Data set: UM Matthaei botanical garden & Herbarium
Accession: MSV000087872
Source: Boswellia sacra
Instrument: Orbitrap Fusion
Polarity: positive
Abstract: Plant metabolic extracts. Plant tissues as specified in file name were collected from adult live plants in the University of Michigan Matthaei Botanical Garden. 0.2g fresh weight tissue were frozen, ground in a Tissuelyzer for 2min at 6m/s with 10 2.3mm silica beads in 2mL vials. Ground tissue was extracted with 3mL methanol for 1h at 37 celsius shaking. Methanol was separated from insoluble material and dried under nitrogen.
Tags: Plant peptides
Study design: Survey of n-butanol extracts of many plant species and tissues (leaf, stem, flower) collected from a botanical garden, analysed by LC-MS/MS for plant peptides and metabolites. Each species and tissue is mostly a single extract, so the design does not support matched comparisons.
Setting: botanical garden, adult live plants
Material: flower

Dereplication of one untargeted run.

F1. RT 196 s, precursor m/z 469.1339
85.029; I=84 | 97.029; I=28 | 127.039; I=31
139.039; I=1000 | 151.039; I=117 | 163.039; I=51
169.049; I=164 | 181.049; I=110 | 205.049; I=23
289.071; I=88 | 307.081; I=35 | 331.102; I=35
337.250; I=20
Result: Ion formula C21H25O12+; adduct and structure open. Class: Flavonoids.
Assigned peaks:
  m/z 85.029 C4H5O2+
  m/z 139.039 C7H7O3+
  m/z 151.039 C8H7O3+
  m/z 163.039 C9H7O3+
  m/z 169.049 C8H9O4+
  m/z 181.049 C9H9O4+
  m/z 289.071 C15H13O6+

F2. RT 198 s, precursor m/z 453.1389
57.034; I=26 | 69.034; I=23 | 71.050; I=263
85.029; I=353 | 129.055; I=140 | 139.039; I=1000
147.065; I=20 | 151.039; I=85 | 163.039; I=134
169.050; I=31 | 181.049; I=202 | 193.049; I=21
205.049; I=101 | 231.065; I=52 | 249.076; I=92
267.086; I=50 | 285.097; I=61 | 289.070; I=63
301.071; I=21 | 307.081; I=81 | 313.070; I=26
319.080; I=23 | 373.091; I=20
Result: Likely formula C21H24O11 ([M+H]+, ion C21H25O11+). Class: Flavonoids.
Candidates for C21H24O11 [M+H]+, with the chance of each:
  CC1OC(OC2Cc3c(O)cc(O)cc3OC2c2cc(O)c(O)c(O)c2)C(O)C(O)C1O 0.30
  CC1OC(Oc2cc(O)cc3c2CC(O)C(c2cc(O)c(O)c(O)c2)O3)C(O)C(O)C1O (in silico) 0.04
  something else 0.66
Assigned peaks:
  m/z 71.050 C4H7O+
  m/z 85.029 C4H5O2+
  m/z 129.055 C6H9O3+
  m/z 139.039 C7H7O3+
  m/z 151.039 C8H7O3+
  m/z 163.039 C9H7O3+
  m/z 181.049 C9H9O4+
  m/z 205.049 C11H9O4+
  m/z 231.065 C13H11O4+
  m/z 249.076 C13H13O5+
  m/z 267.086 C13H15O6+
  m/z 285.097 C13H17O7+
  m/z 289.070 C15H13O6+
  m/z 307.081 C15H15O7+

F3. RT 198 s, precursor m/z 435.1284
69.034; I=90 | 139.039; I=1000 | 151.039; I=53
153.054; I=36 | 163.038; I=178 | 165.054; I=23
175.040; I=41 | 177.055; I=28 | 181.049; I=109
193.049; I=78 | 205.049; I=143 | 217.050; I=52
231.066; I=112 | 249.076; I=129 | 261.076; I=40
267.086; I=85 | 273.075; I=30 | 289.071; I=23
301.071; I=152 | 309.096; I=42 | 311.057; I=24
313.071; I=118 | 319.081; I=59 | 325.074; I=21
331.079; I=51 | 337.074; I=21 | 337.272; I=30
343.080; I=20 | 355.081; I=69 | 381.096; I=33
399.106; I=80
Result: Ion formula probably C21H23O10+.
Assigned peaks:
  m/z 69.034 C4H5O+
  m/z 139.039 C7H7O3+
  m/z 151.039 C8H7O3+
  m/z 163.038 C9H7O3+
  m/z 175.040 C10H7O3+
  m/z 181.049 C9H9O4+
  m/z 193.049 C10H9O4+
  m/z 205.049 C11H9O4+
  m/z 217.050 C12H9O4+
  m/z 231.066 C13H11O4+
  m/z 249.076 C13H13O5+
  m/z 267.086 C13H15O6+
  m/z 301.071 C16H13O6+
  m/z 313.071 C17H13O6+
  m/z 319.081 C16H15O7+
  m/z 355.081 C19H15O7+ loss of C2H8O3
  m/z 399.106 C21H19O8+ loss of 2 H2O
